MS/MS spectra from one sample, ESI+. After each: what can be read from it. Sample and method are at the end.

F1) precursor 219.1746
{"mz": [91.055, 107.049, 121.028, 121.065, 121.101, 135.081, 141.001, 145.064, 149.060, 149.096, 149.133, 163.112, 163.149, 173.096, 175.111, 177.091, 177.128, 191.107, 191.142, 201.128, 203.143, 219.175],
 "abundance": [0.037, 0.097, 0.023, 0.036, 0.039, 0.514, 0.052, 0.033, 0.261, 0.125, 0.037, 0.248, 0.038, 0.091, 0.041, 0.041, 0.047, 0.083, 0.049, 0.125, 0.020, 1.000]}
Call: The ion is C15H23O+. (p = 0.99). RT = 12.5 min.
Peaks:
  91.055 C7H7+ loss of C8H16O
  107.049 C7H7O+ loss of C8H16
  121.065 C8H9O+ loss of C7H14
  121.101 C9H13+ loss of C6H10O
  135.081 C9H11O+ loss of C6H12
  149.096 C10H13O+ loss of C5H10
  149.133 C11H17+ loss of C4H6O
  163.112 C11H15O+ loss of C4H8
  163.149 C12H19+ loss of C3H4O
  175.111 C12H15O+ loss of C3H8
  177.128 C12H17O+ loss of C3H6
  219.175 C15H23O+ precursor

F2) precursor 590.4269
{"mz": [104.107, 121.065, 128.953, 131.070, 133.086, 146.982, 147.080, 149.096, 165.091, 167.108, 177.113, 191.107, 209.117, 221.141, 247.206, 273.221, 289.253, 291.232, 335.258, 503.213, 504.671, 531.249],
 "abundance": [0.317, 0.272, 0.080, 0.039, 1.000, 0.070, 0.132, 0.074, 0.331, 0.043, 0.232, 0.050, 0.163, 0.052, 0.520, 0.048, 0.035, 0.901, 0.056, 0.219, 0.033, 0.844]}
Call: The ion is C31H60NO9+. Likely class: Phenol ethers. (p = 0.98). RT = 15.9 min.
Peaks:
  121.065 C8H9O+
  147.080 C10H11O+
  149.096 C10H13O+
  165.091 C10H13O2+
  167.108 C10H15O2+
  191.107 C12H15O2+
  209.117 C12H17O3+
  247.206 C17H27O+
  273.221 C19H29O+
  291.232 C19H31O2+

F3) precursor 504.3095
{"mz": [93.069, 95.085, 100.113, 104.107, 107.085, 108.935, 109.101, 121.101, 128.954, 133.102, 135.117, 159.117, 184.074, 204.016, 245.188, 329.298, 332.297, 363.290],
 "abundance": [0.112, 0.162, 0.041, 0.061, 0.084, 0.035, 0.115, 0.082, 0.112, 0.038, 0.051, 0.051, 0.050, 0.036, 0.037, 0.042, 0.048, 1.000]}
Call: LPE 20:3, C25H46NO7P, [M+H]+; lysophosphatidylethanolamine by its class-specific fragments. RT = 18.2 min.
Peaks:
  93.069 C7H9+
  95.085 C7H11+
  100.113 C6H14N+
  107.085 C8H11+
  109.101 C8H13+
  121.101 C9H13+
  135.117 C10H15+
  159.117 C12H15+
  363.290 C23H39O3+ loss of C2H8NO4P

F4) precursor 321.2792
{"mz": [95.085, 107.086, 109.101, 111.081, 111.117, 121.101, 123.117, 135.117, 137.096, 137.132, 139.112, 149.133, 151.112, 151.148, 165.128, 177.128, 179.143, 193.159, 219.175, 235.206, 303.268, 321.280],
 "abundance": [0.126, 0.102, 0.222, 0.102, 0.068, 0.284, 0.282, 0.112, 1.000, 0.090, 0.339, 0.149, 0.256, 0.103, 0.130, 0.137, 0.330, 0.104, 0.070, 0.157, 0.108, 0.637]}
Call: Likely formula C21H36O2 ([M+H]+, ion C21H37O2+). (p = 0.76). RT = 15.6 min.
Peaks:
  95.085 C7H11+
  107.086 C8H11+
  109.101 C8H13+
  111.081 C7H11O+
  111.117 C8H15+
  121.101 C9H13+
  123.117 C9H15+ loss of C12H22O2
  135.117 C10H15+ loss of C11H22O2
  137.096 C9H13O+ loss of C12H24O
  137.132 C10H17+ loss of C11H20O2
  139.112 C9H15O+ loss of C12H22O
  149.133 C11H17+ loss of C10H20O2
  151.112 C10H15O+ loss of C11H22O
  151.148 C11H19+ loss of C10H18O2
  165.128 C11H17O+ loss of C10H20O
  177.128 C12H17O+ loss of C9H20O
  179.143 C12H19O+ loss of C9H18O
  193.159 C13H21O+ loss of C8H16O
  219.175 C15H23O+ loss of C6H14O
  235.206 C16H27O+ loss of C5H10O
  303.268 C21H35O+ loss of H2O
  321.280 C21H37O2+ precursor

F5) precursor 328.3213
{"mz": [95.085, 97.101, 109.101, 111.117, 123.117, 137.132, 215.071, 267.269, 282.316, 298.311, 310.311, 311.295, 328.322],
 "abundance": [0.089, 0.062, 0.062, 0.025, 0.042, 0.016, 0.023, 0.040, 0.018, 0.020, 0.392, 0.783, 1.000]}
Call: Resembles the [M+H]+ spectrum of Heptadecanoyl Ethanolamide (CCCCCCCCCCCCCCCCC(=O)NCCO, m/z 314.3054); the precursor differs by +CH2. Formula C20H41NO2, [M+H]+. The formula is firmer than the structure. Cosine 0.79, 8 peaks. RT = 28.4 min.
Peaks:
  95.085 C7H11+
  97.101 C7H13+
  109.101 C8H13+
  111.117 C8H15+
  123.117 C9H15+
  137.132 C10H17+ loss of C10H25NO2
  267.269 C18H35O+ loss of C2H7NO
  310.311 C20H40NO+ loss of H2O
  311.295 C20H39O2+ loss of NH3
  328.322 C20H42NO2+ precursor

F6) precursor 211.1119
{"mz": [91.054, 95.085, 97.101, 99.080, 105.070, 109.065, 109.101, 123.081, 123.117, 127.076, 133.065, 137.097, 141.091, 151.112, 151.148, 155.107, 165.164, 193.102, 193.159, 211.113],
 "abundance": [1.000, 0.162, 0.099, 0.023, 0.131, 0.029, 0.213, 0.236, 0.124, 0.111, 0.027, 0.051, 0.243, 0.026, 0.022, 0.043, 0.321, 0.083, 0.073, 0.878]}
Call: Likely formula C15H14O ([M+H]+, ion C15H15O+). Likely class: Linear 1,3-diarylpropanoids. (p = 0.96). RT = 10.3 min.
Peaks:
  91.054 C7H7+ loss of C8H8O
  95.085 C7H11+ loss of C8H4O
  105.070 C8H9+ loss of C7H6O
  123.081 C8H11O+ loss of C7H4
  193.102 C15H13+ loss of H2O
  211.113 C15H15O+ precursor

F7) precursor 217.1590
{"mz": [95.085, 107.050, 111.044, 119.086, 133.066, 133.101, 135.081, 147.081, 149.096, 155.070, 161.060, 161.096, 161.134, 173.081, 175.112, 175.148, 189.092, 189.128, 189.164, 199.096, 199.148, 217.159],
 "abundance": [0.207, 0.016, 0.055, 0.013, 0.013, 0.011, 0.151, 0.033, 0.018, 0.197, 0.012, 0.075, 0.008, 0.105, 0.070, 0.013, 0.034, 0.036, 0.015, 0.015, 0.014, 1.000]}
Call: The ion is C15H21O+. (p = 0.97). RT = 12.4 min.
Peaks:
  95.085 C7H11+ loss of C8H10O
  107.050 C7H7O+ loss of C8H14
  119.086 C9H11+ loss of C6H10O
  133.066 C9H9O+ loss of C6H12
  133.101 C10H13+ loss of C5H8O
  135.081 C9H11O+ loss of C6H10
  147.081 C10H11O+ loss of C5H10
  149.096 C10H13O+ loss of C5H8
  161.096 C11H13O+ loss of C4H8
  175.112 C12H15O+ loss of C3H6
  175.148 C13H19+ loss of C2H2O
  189.128 C13H17O+ loss of C2H4
  189.164 C14H21+ loss of CO
  199.148 C15H19+ loss of H2O
  217.159 C15H21O+ precursor

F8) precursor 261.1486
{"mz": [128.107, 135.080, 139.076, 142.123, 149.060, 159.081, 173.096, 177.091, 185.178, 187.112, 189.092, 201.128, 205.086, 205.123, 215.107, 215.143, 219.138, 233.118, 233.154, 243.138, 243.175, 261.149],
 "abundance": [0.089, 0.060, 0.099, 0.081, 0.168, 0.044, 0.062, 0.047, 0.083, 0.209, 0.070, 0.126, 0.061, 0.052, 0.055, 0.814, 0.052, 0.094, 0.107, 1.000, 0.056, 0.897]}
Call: Likely formula C16H20O3 ([M+H]+, ion C16H21O3+). (p = 0.85). RT = 9.4 min.
Peaks:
  135.080 C9H11O+ loss of C7H10O2
  139.076 C8H11O2+ loss of C8H10O
  149.060 C9H9O2+ loss of C7H12O
  159.081 C11H11O+ loss of C5H10O2
  173.096 C12H13O+ loss of C4H8O2
  177.091 C11H13O2+ loss of C5H8O
  187.112 C13H15O+ loss of C3H6O2
  189.092 C12H13O2+ loss of C4H8O
  201.128 C14H17O+ loss of C2H4O2
  205.086 C12H13O3+ loss of C4H8
  205.123 C13H17O2+ loss of C3H4O
  215.107 C14H15O2+ loss of C2H6O
  215.143 C15H19O+ loss of CH2O2
  219.138 C14H19O2+ loss of C2H2O
  233.118 C14H17O3+ loss of C2H4
  233.154 C15H21O2+ loss of CO
  243.138 C16H19O2+ loss of H2O
  261.149 C16H21O3+ precursor

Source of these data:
Sample origin: Homo sapiens
Acquired on: LTQ Orbitrap Velos
Study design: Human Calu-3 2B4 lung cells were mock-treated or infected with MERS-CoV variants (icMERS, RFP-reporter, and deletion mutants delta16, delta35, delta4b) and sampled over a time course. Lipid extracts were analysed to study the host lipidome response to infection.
Time: 0 hours
Method: lipidomics, positive mode
Treatment: MERS-CoV delta16 mutant infection
Material: Calu-3 2B4 cells
Project: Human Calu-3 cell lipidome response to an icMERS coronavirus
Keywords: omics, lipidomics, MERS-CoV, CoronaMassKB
